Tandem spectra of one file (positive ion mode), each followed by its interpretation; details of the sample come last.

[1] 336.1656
(72.081, 6)  (81.070, 17)(C6H9+)  (85.029, 10)(C4H5O2+)  (107.086, 15)(C8H11+)  (113.023, 6)(C5H5O3+)  (120.081, 2)  (125.096, 100)(C8H13O+)  (126.100, 9)  (131.034, 3)  (141.018, 7)(C6H5O4+)  (143.107, 39)(C8H15O2+)  (143.118, 9)  (144.110, 4)  (159.029, 5)(C6H7O5+)  (166.086, 2)  (171.113, 3)  (319.139, 7)(C14H23O8+ (NH3 lost)).
What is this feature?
Ion formula C14H26NO8+; adduct and structure open. Estimated probability 1.00. Retention time: 2.3 min.

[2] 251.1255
(59.050, 1)(C3H7O+)  (81.070, 2)(C6H9+)  (86.060, 1)  (91.054, 1)(C7H7+)  (93.070, 1)  (95.086, 1)  (105.070, 1)(C8H9+)  (107.049, 1)(C7H7O+)  (107.086, 1)  (109.065, 1)(C7H9O+)  (109.101, 1)  (121.065, 2)(C8H9O+)  (127.075, 1)(C7H11O2+)  (131.086, 1)(C10H11+)  (133.101, 5)(C10H13+)  (137.060, 1)  (144.081, 1)  (145.028, 4)  (147.117, 1)(C11H15+)  (151.112, 2)(C10H15O+)  (177.055, 12)  (178.058, 1)  (193.123, 1)(C12H17O2+ (H3NaO2 lost))  (208.055, 2)  (223.028, 1)  (233.115, 23)(C12H18NaO3+ (H2O lost))  (234.119, 3)  (251.126, 100)(C12H20NaO4+ (precursor)).
Best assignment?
Ion C12H20NaO4+, likely [M+Na]+ of C12H20O4; structure open. Estimated probability 0.95. Retention time: 2.3 min.

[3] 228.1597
(67.055, 4)(C5H7+)  (69.070, 5)(C5H9+)  (79.055, 3)  (81.070, 4)(C6H9+)  (85.065, 2)  (91.054, 10)(C7H7+)  (93.070, 6)(C7H9+)  (105.070, 9)(C8H9+)  (107.086, 4)  (109.065, 5)(C7H9O+)  (119.086, 4)(C9H11+)  (125.060, 3)  (131.086, 9)(C10H11+ (C2H11NO3 lost))  (133.101, 100)(C10H13+ (C2H9NO3 lost))  (134.105, 11)  (137.060, 5)  (147.117, 18)(C11H15+ (CH7NO3 lost))  (148.120, 2)  (151.112, 31)(C10H15O+ (C2H7NO2 lost))  (152.115, 3)  (155.070, 12)(C8H11O3+ (C4H11N lost))  (165.128, 3)  (175.112, 10)(C12H15O+ (2 H2O + NH3 lost))  (183.092, 3)  (193.122, 23)(C12H17O2+ (H2O + NH3 lost))  (194.126, 3)  (211.133, 10)(C12H19O3+ (NH3 lost))  (212.074, 3).
What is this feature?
Ion formula C12H22NO3+; adduct and structure open. Estimated probability 1.00. Retention time: 2.3 min.

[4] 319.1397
(59.050, 4)  (69.070, 3)  (73.029, 3)  (81.070, 25)(C6H9+)  (84.081, 2)  (85.029, 16)(C4H5O2+)  (97.101, 3)  (100.076, 4)  (107.086, 22)(C8H11+)  (113.023, 8)(C5H5O3+)  (116.071, 3)  (121.101, 2)  (125.096, 100)(C8H13O+)  (126.100, 9)  (131.034, 5)(C5H7O4+)  (139.050, 4)  (141.018, 11)(C6H5O4+)  (143.107, 18)(C8H15O2+)  (159.029, 4)  (160.097, 2)  (214.134, 3).
What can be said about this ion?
Ion formula C14H23O8+; adduct and structure open. Estimated probability 0.99. Retention time: 2.4 min.

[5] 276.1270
(62.061, 14)  (72.081, 11)  (79.055, 10)(C6H7+)  (91.054, 14)(C7H7+)  (93.070, 36)(C7H9+)  (107.049, 12)(C7H7O+)  (107.086, 14)(C8H11+)  (109.101, 14)(C8H13+)  (117.070, 25)(C9H9+)  (118.086, 21)  (121.065, 15)(C8H9O+)  (135.081, 78)(C9H11O+)  (153.037, 13)  (153.091, 20)(C9H13O2+)  (163.076, 91)(C10H11O2+)  (171.048, 23)(C8H11O2S+)  (181.086, 47)(C10H13O3+ (C2H9NOS lost))  (182.081, 13)(C9H12NO3+ (C3H10OS lost))  (185.063, 11)(C9H13O2S+ (C3H9NO2 lost))  (196.133, 22)(C11H18NO2+ (CH4O2S lost))  (199.097, 18)(C10H15O4+ (C2H7NS lost))  (214.144, 100)(C11H20NO3+ (CH2OS lost))  (223.097, 13)  (231.069, 15)(C10H15O4S+ (C2H7N lost))  (232.154, 19)(C11H22NO4+ (CS lost))  (241.089, 15)(C12H17O3S+ (H2O + NH3 lost))  (259.100, 82)(C12H19O4S+ (NH3 lost))  (276.128, 15)(C12H22NO4S+ (precursor)).
Which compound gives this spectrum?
Ion formula C12H22NO4S+; adduct and structure open. Estimated probability 0.99. Retention time: 2.4 min.

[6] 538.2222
(70.066, 25)(C4H8N+)  (72.081, 100)(C4H10N+)  (73.085, 6)  (84.081, 11)(C5H10N+)  (86.097, 21)(C5H12N+)  (107.049, 8)(C7H7O+)  (110.072, 13)(C5H8N3+)  (112.112, 15)(C7H14N+)  (116.071, 13)(C5H10NO2+)  (120.081, 6)(C8H10N+)  (123.044, 7)(C7H7O2+)  (136.076, 6)(C8H10NO+)  (155.118, 7)(C8H15N2O+)  (165.055, 6)(C9H9O3+)  (205.134, 6)(C12H17N2O+)  (206.118, 77)(C12H16NO2+)  (207.121, 9)  (220.134, 8)(C13H18NO2+)  (221.128, 17)(C12H17N2O2+)  (222.113, 73)(C12H16NO3+)  (223.116, 11)  (223.145, 6)(C12H19N2O2+)  (277.192, 24)(C16H25N2O2+)  (293.186, 8)(C16H25N2O3+)  (294.218, 33)(C16H28N3O2+)  (310.213, 6)(C16H28N3O3+)  (458.266, 73)(C25H36N3O5+ (SO3 lost))  (459.269, 19).
Annotation?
Ion C25H36N3O8S+, likely [M+H]+ of C25H35N3O8S; structure open. Estimated probability 0.92. Retention time: 2.4 min.

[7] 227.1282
(67.055, 16)(C5H7+)  (71.050, 14)(C4H7O+)  (79.055, 10)(C6H7+)  (85.065, 100)(C5H9O+)  (91.054, 6)  (93.070, 10)(C7H9+)  (105.070, 12)(C8H9+)  (107.086, 13)  (111.044, 12)(C6H7O2+)  (119.086, 14)(C9H11+)  (121.065, 9)  (121.101, 17)  (125.060, 7)(C7H9O2+)  (131.086, 59)(C10H11+ (C2H8O4 lost))  (132.089, 6)  (133.101, 6)  (137.096, 6)(C9H13O+ (C3H6O3 lost))  (145.101, 26)(C11H13+ (CH6O4 lost))  (149.096, 58)(C10H13O+ (C2H6O3 lost))  (150.100, 7)  (163.112, 22)(C11H15O+ (CH2O2 + H2O lost))  (165.091, 10)(C10H13O2+ (C2H6O2 lost))  (167.107, 32)(C10H15O2+ (C2H4O2 lost))  (173.096, 8)(C12H13O+ (3 H2O lost))  (191.107, 57)(C12H15O2+ (2 H2O lost))  (192.110, 8)  (209.117, 39)(C12H17O3+ (H2O lost))  (227.128, 15)(C12H19O4+ (precursor)).
Best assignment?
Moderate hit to 12-hydroxyjasmonic acid, O=C(O)CC1CCC(=O)C1CC=CCCO; C12H18O4 as [M+H]+. The formula is firmer than the structure. Belongs to Lipids and lipid-like molecules > Fatty Acyls. Retention time: 2.4 min.

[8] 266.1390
(55.055, 4)(C4H7+)  (67.055, 3)  (70.066, 11)(C4H8N+)  (81.070, 5)(C6H9+)  (84.081, 4)  (91.054, 4)(C7H7+)  (93.070, 4)  (100.076, 100)(C5H10NO+)  (101.060, 6)(C5H9O2+)  (105.034, 7)(C7H5O+)  (107.049, 18)(C7H7O+)  (118.086, 7)(C5H12NO2+)  (121.065, 3)  (123.081, 4)(C8H11O+)  (125.096, 4)(C8H13O+)  (126.022, 32)  (130.050, 8)(C5H8NO3+)  (133.102, 4)(C10H13+)  (137.060, 5)(C8H9O2+)  (151.039, 10)(C8H7O3+)  (162.091, 4)(C10H12NO+)  (163.076, 7)(C10H11O2+)  (175.112, 3)  (221.128, 3)  (221.165, 4)  (224.129, 10)(C12H18NO3+ (C2H2O lost))  (248.128, 4)  (266.139, 4)(C14H20NO4+ (precursor)).
Which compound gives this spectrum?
Ion formula C14H20NO4+; adduct and structure open. Estimated probability 0.99. Retention time: 2.4 min.

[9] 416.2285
(70.066, 19)  (72.081, 22)  (84.081, 9)  (86.097, 44)  (99.044, 24)(C5H7O2+)  (107.049, 13)(C7H7O+)  (109.101, 11)(C8H13+)  (116.071, 17)  (119.086, 21)(C9H11+)  (165.055, 13)(C9H9O3+)  (166.087, 22)(C9H12NO2+)  (182.081, 15)(C9H12NO3+)  (197.081, 17)(C10H13O4+)  (227.180, 11)(C17H23+)  (243.174, 12)(C17H23O+)  (245.190, 11)(C17H25O+)  (271.169, 31)(C18H23O2+)  (289.180, 34)(C18H25O3+)  (299.164, 16)(C19H23O3+)  (301.107, 16)  (317.175, 66)(C19H25O4+ (CH9NO4 lost))  (318.179, 19)  (345.170, 63)(C20H25O5+ (H9NO3 lost))  (346.174, 12)  (363.181, 49)(C20H27O6+ (2 H2O + NH3 lost))  (364.185, 14)  (381.191, 100)(C20H29O7+ (H2O + NH3 lost))  (382.195, 18).
Best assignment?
Ion formula C20H34NO8+; adduct and structure open. Estimated probability 0.99. Retention time: 2.4 min.

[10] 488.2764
(70.066, 10)(C4H8N+)  (72.081, 78)(C4H10N+)  (73.084, 3)  (84.081, 4)  (85.029, 3)  (86.097, 6)(C5H12N+)  (100.076, 6)(C5H10NO+)  (112.112, 8)(C7H14N+)  (116.071, 2)  (123.044, 6)(C7H7O2+)  (137.060, 23)(C8H9O2+)  (165.055, 4)(C9H9O3+)  (179.070, 7)(C10H11O3+)  (206.118, 2)  (221.129, 4)(C12H17N2O2+)  (222.113, 28)(C12H16NO3+)  (223.116, 2)  (235.144, 20)(C13H19N2O2+)  (236.128, 100)(C13H18NO3+)  (237.132, 15)  (253.155, 3)  (293.186, 4)(C16H25N2O3+)  (306.218, 6)(C17H28N3O2+)  (307.202, 5)(C17H27N2O3+)  (324.229, 4)  (488.276, 21)(C26H38N3O6+ (precursor)).
What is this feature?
Ion formula C26H38N3O6+; adduct and structure open. Class: Phenols. Estimated probability 0.99. Retention time: 2.4 min.

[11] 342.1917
(60.081, 15)(C3H10N+)  (70.066, 18)(C4H8N+)  (72.081, 6)(C4H10N+)  (79.054, 4)(C6H7+)  (81.070, 5)(C6H9+)  (84.081, 11)(C5H10N+)  (85.029, 47)(C4H5O2+)  (86.097, 21)(C5H12N+)  (91.054, 6)(C7H7+)  (93.070, 7)(C7H9+)  (105.034, 32)(C7H5O+)  (107.049, 7)(C7H7O+)  (107.086, 4)(C8H11+)  (116.071, 27)(C5H10NO2+)  (117.070, 7)(C9H9+)  (121.065, 5)(C8H9O+)  (121.101, 4)  (135.081, 23)(C9H11O+)  (139.076, 6)(C8H11O2+)  (145.065, 4)(C10H9O+)  (153.091, 9)(C9H13O2+)  (163.076, 100)(C10H11O2+)  (164.079, 6)  (181.086, 17)(C10H13O3+)  (199.181, 9)  (229.155, 9)  (265.108, 6)(C14H17O5+ (C3H11NO lost))  (342.192, 53)(C17H28NO6+ (precursor)).
Annotation?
CAR 10:3;O2, C17H27NO6, [M+H]+; acylcarnitine by its class-specific fragments. The places of the oxygens and of any double bond are not determined. Retention time: 2.4 min.

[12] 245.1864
(55.055, 6)(C4H7+)  (72.081, 100)(C4H10N+)  (73.084, 6)  (81.070, 7)(C6H9+)  (86.097, 35)(C5H12N+)  (93.070, 7)(C7H9+)  (95.086, 4)  (107.086, 4)(C8H11+)  (109.101, 4)(C8H13+)  (119.086, 4)(C9H11+)  (129.055, 4)  (131.086, 5)(C10H11+)  (133.101, 15)(C10H13+)  (146.118, 67)(C7H16NO2+ (C5H9NO lost))  (147.081, 5)  (147.116, 6)(C11H15+ (CH10N2O3 lost))  (151.112, 7)(C10H15O+ (C2H10N2O2 lost))  (165.091, 9)  (169.086, 5)  (169.122, 6)(C10H17O2+ (C2H8N2O lost))  (175.112, 4)  (185.165, 4)(C10H21N2O+ (C2H4O2 lost))  (191.107, 4)  (193.086, 5)  (193.122, 10)  (211.097, 5)  (211.133, 10)  (245.186, 8)(C12H25N2O3+ (precursor)).
What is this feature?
Ion C12H25N2O3+, likely [M+H]+ of C12H24N2O3; structure open. Estimated probability 0.95. Retention time: 2.5 min.
Possible structures for C12H24N2O3 [M+H]+ (probability): 17% COC(=O)C(CC(C)C)NC(=O)C(N)C(C)C | 83% other

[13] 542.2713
(86.097, 100)(C5H12N+)  (120.081, 13)(C8H10N+)  (136.039, 11)(C7H6NO2+)  (138.055, 13)(C7H8NO2+)  (140.071, 10)(C7H10NO2+)  (152.071, 10)(C8H10NO2+)  (166.086, 18)(C9H12NO2+)  (169.134, 14)(C9H17N2O+)  (184.061, 12)(C8H10NO4+)  (187.144, 35)(C9H19N2O2+)  (200.092, 20)(C9H14NO4+)  (211.144, 11)(C11H19N2O2+)  (215.139, 10)(C10H19N2O3+)  (218.103, 20)(C9H16NO5+)  (221.129, 25)(C12H17N2O2+)  (231.113, 12)(C13H15N2O2+)  (251.139, 19)(C13H19N2O3+)  (253.155, 11)(C13H21N2O3+)  (261.124, 12)(C14H17N2O3+)  (265.155, 47)(C14H21N2O3+)  (269.150, 12)(C13H21N2O4+)  (279.134, 19)(C14H19N2O4+)  (279.171, 31)(C15H23N2O3+)  (293.150, 20)(C15H21N2O4+)  (295.165, 38)(C15H23N2O4+)  (313.176, 20)(C15H25N2O5+)  (323.160, 13)(C16H23N2O5+)  (331.187, 14)(C15H27N2O6+).
What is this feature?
Ion C25H40N3O10+, likely [M+H]+ of C25H39N3O10; structure open. Class: Carboxylic acids and derivatives. Estimated probability 0.93. Retention time: 2.5 min.
Possible structures for C25H39N3O10 [M+H]+ (probability): 16% CC(C)CC(NC(=O)C(NCC(=O)C(O)C(O)C(O)CO)C(C)O)C(=O)NC(Cc1ccccc1)C(=O)O (in silico) | 3% CCC(C)C(NC(=O)C(NCC(=O)C(O)C(O)C(O)CO)C(C)O)C(=O)NC(Cc1ccccc1)C(=O)O (in silico) | 81% other

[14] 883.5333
(72.081, 55)(C4H10N+)  (107.049, 9)(C7H7O+)  (112.112, 4)  (149.060, 4)  (205.134, 20)(C12H17N2O+)  (206.118, 100)(C12H16NO2+)  (207.121, 11)  (220.134, 8)(C13H18NO2+)  (223.144, 4)  (276.207, 10)(C16H26N3O+)  (277.192, 7)(C16H25N2O2+)  (294.218, 6)(C16H28N3O2+)  (425.243, 4)  (442.270, 89)(C25H36N3O4+)  (443.274, 23).
Best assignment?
Ion formula C50H71N6O8+; adduct and structure open. Estimated probability 0.91. Retention time: 2.5 min.

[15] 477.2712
(70.066, 31)(C4H8N+)  (72.081, 11)(C4H10N+)  (74.060, 20)(C3H8NO+)  (84.045, 4)  (84.081, 3)  (85.029, 8)(C4H5O2+)  (86.097, 66)(C5H12N+)  (87.100, 4)  (95.049, 3)  (116.071, 100)(C5H10NO2+)  (117.074, 4)  (120.081, 74)(C8H10N+)  (121.084, 5)  (130.050, 4)(C5H8NO3+)  (137.060, 4)(C8H9O2+)  (199.108, 16)(C9H15N2O3+)  (206.082, 3)  (215.139, 10)(C10H19N2O3+)  (217.119, 94)(C9H17N2O4+)  (218.122, 6)  (227.103, 8)(C10H15N2O4+)  (233.165, 83)(C14H21N2O+)  (234.169, 11)  (261.160, 46)(C15H21N2O2+)  (262.164, 5)  (318.182, 5)(C17H24N3O3+)  (362.208, 15)(C19H28N3O4+)  (363.211, 5).
Identity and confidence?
Ion C24H37N4O6+, likely [M+H]+ of C24H36N4O6; structure open. Estimated probability 1.00. Retention time: 2.5 min.

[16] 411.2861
(70.066, 70)(C4H8N+)  (72.081, 100)(C4H10N+)  (81.070, 17)(C6H9+)  (84.081, 20)(C5H10N+)  (86.097, 44)(C5H12N+)  (89.107, 13)(C4H13N2+)  (93.070, 16)(C7H9+)  (98.060, 16)(C5H8NO+)  (107.086, 11)(C8H11+)  (109.065, 11)(C7H9O+)  (116.071, 70)(C5H10NO2+)  (119.086, 12)(C9H11+)  (121.101, 15)  (125.096, 12)(C8H13O+)  (126.022, 16)  (145.101, 11)(C11H13+)  (163.039, 56)(C9H7O3+)  (175.076, 12)(C11H11O2+)  (197.038, 15)  (234.113, 12)  (251.139, 37)(C13H19N2O3+)  (269.154, 12)  (357.254, 14)(C22H33N2O2+ (3 H2O lost))  (375.265, 42)(C22H35N2O3+ (2 H2O lost))  (377.281, 23)  (393.275, 37)(C22H37N2O4+ (H2O lost))  (395.291, 15)  (411.286, 11)(C22H39N2O5+ (precursor)).
What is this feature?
Ion C22H39N2O5+, likely [M+H]+ of C22H38N2O5; structure open. Estimated probability 0.79. Retention time: 2.5 min.

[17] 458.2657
(70.066, 16)(C4H8N+)  (72.081, 18)(C4H10N+)  (84.081, 5)(C5H10N+)  (86.097, 12)(C5H12N+)  (100.076, 3)  (112.112, 3)  (116.071, 2)  (118.086, 3)  (120.081, 2)  (121.065, 2)  (121.076, 3)  (123.044, 9)(C7H7O2+)  (147.055, 5)(C8H7N2O+)  (149.060, 8)(C9H9O2+)  (163.039, 3)  (165.055, 11)(C9H9O3+)  (206.118, 7)(C12H16NO2+)  (215.139, 2)  (220.134, 11)(C13H18NO2+)  (222.113, 100)(C12H16NO3+)  (223.116, 12)  (277.192, 2)  (322.177, 7)(C16H24N3O4+)  (441.239, 7)(C25H33N2O5+ (NH3 lost))  (442.242, 3)  (458.266, 41)(C25H36N3O5+ (precursor)).
Identity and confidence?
Ion C25H36N3O5+, likely [M+H]+ of C25H35N3O5; structure open. Class: Phenols. Estimated probability 0.92. Retention time: 2.5 min.
Possible structures for C25H35N3O5 [M+H]+ (probability): 6% NCCCCN(CCCNC(=O)CCc1ccc(O)c(O)c1)C(=O)CCc1ccc(O)cc1 (in silico) | 5% O=C(CCc1ccc(O)cc1)NCCCCNCCCNC(=O)CCc1ccc(O)c(O)c1 (in silico) | 89% other

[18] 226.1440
(67.055, 15)(C5H7+)  (69.070, 12)(C5H9+)  (71.049, 6)(C4H7O+)  (76.040, 36)(C2H6NO2+)  (79.055, 6)(C6H7+)  (81.070, 21)(C6H9+)  (83.049, 7)(C5H7O+)  (93.070, 11)(C7H9+)  (95.086, 6)(C7H11+)  (105.070, 6)(C8H9+)  (107.086, 15)(C8H11+)  (109.101, 100)(C8H13+)  (110.104, 8)  (121.101, 9)  (123.117, 34)(C9H15+)  (124.076, 8)(C7H10NO+)  (131.086, 8)(C10H11+ (C2H9NO3 lost))  (133.101, 14)(C10H13+ (C2H7NO3 lost))  (145.102, 7)(C11H13+ (CH7NO3 lost))  (149.060, 9)(C9H9O2+ (C3H11NO lost))  (149.096, 8)(C10H13O+ (C2H7NO2 lost))  (151.112, 14)(C10H15O+ (C2H5NO2 lost))  (158.081, 7)(C7H12NO3+ (C5H8 lost))  (167.070, 63)(C9H11O3+ (C3H9N lost))  (180.138, 13)(C11H18NO+ (CH2O2 lost))  (191.107, 13)(C12H15O2+ (H2O + NH3 lost))  (209.117, 7)(C12H17O3+ (NH3 lost))  (226.144, 22)(C12H20NO3+ (precursor)).
Best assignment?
Ion formula C12H20NO3+; adduct and structure open. Class: Carboxylic acids and derivatives. Estimated probability 1.00. Retention time: 2.5 min.

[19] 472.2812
(72.081, 85)(C4H10N+)  (73.084, 4)  (100.076, 4)(C5H10NO+)  (107.049, 14)(C7H7O+)  (112.112, 6)(C7H14N+)  (137.060, 19)(C8H9O2+)  (149.060, 5)(C9H9O2+)  (179.070, 5)(C10H11O3+)  (205.134, 17)(C12H17N2O+)  (206.118, 100)(C12H16NO2+)  (207.121, 12)  (220.133, 5)(C13H18NO2+)  (223.145, 3)  (235.144, 14)(C13H19N2O2+)  (236.128, 64)(C13H18NO3+)  (237.132, 8)  (250.144, 7)(C14H20NO3+)  (253.154, 2)  (276.207, 7)(C16H26N3O+)  (277.191, 6)(C16H25N2O2+)  (294.218, 5)(C16H28N3O2+)  (306.218, 4)(C17H28N3O2+)  (307.202, 5)(C17H27N2O3+)  (324.228, 4)(C17H30N3O3+)  (455.254, 4)  (472.281, 39)(C26H38N3O5+ (precursor)).
Annotation?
Ion C26H38N3O5+, likely [M+H]+ of C26H37N3O5; structure open. Class: Phenols. Estimated probability 0.94. Retention time: 2.6 min.
Possible structures for C26H37N3O5 [M+H]+ (probability): 12% COc1cc(CCC(=O)NCCCN(CCCCN)C(=O)CCc2ccc(O)cc2)ccc1O (in silico) | 5% COc1cc(CCC(=O)N(CCCCN)CCCNC(=O)CCc2ccc(O)cc2)ccc1O (in silico) | 83% other

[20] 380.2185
(56.050, 2)  (74.060, 6)(C3H8NO+)  (86.097, 17)(C5H12N+)  (101.071, 15)(C4H9N2O+)  (120.081, 4)(C8H10N+)  (142.123, 6)(C8H16NO+)  (143.118, 5)(C7H15N2O+)  (166.086, 4)(C9H12NO2+)  (187.144, 100)(C9H19N2O2+)  (188.148, 10)  (215.139, 17)(C10H19N2O3+).
What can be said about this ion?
Ion C19H30N3O5+, likely [M+H]+ of C19H29N3O5; structure open. Class: Polypeptides. Estimated probability 1.00. Retention time: 2.6 min.
Possible structures for C19H29N3O5 [M+H]+ (probability): 44% Thr-Ile-Phe, CCC(C)C(NC(=O)C(N)C(C)O)C(=O)NC(Cc1ccccc1)C(=O)O | 7% Thr-Leu-Phe, CC(C)CC(NC(=O)C(N)C(C)O)C(=O)NC(Cc1ccccc1)C(=O)O | 49% other

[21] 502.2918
(72.081, 53)(C4H10N+)  (73.085, 2)  (86.097, 2)  (100.076, 5)(C5H10NO+)  (112.112, 4)(C7H14N+)  (137.060, 29)(C8H9O2+)  (179.070, 9)(C10H11O3+)  (235.144, 16)(C13H19N2O2+)  (236.128, 100)(C13H18NO3+)  (237.132, 14)  (250.144, 7)(C14H20NO3+)  (253.155, 3)  (306.218, 5)(C17H28N3O2+)  (307.202, 7)(C17H27N2O3+)  (324.228, 4)  (502.292, 15)(C27H40N3O6+ (precursor)).
Identity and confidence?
Ion C27H40N3O6+, likely [M+H]+ of C27H39N3O6; structure open. Class: Phenols. Estimated probability 0.98. Retention time: 2.6 min.
Possible structures for C27H39N3O6 [M+H]+ (probability): 16% COc1cc(CCC(=O)NCCCCNCCCNC(=O)CCc2ccc(O)c(OC)c2)ccc1O (in silico) | 3% COc1ccc(CCC(=O)NCCCCNCCCNC(=O)CCc2ccc(OC)c(O)c2)cc1O (in silico) | 81% other

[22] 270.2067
(70.066, 4)  (81.070, 3)(C6H9+)  (86.097, 2)  (93.070, 3)(C7H9+)  (95.086, 2)(C7H11+)  (100.076, 2)  (105.070, 2)(C8H9+)  (107.049, 8)(C7H7O+)  (107.086, 2)(C8H11+)  (116.071, 7)  (119.086, 2)(C9H11+)  (121.065, 2)(C8H9O+)  (123.081, 2)(C8H11O+)  (128.107, 2)  (133.101, 2)(C10H13+)  (138.092, 2)  (183.113, 3)  (189.128, 2)(C13H17O+ (C2H11NO2 lost))  (193.122, 2)(C12H17O2+ (C3H11NO lost))  (206.118, 2)  (217.122, 2)  (220.170, 4)(C14H22NO+ (CH6O2 lost))  (225.124, 3)  (235.133, 3)  (241.964, 11)  (252.196, 13)(C15H26NO2+ (H2O lost))  (253.200, 2)  (270.207, 100)(C15H28NO3+ (precursor)).
Which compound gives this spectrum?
Ion formula C15H28NO3+; adduct and structure open. Estimated probability 1.00. Retention time: 2.6 min.

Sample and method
Organism or sample type: Mus musculus
Instrument: Q Exactive
Preparation in this study: Feces extracted with cold 50% methanol (10 uL per mg), bead homogenized. UHPLC Kinetex C18, water/acetonitrile with 0.1% formic acid, 10 min gradient, Q Exactive, positive ESI, DDA.
Method: C18 positive mode DDA Q Exactive
Material: feces
Data set: Maternal Infant Mouse Antibiotics
Keywords: antibiotics, milk
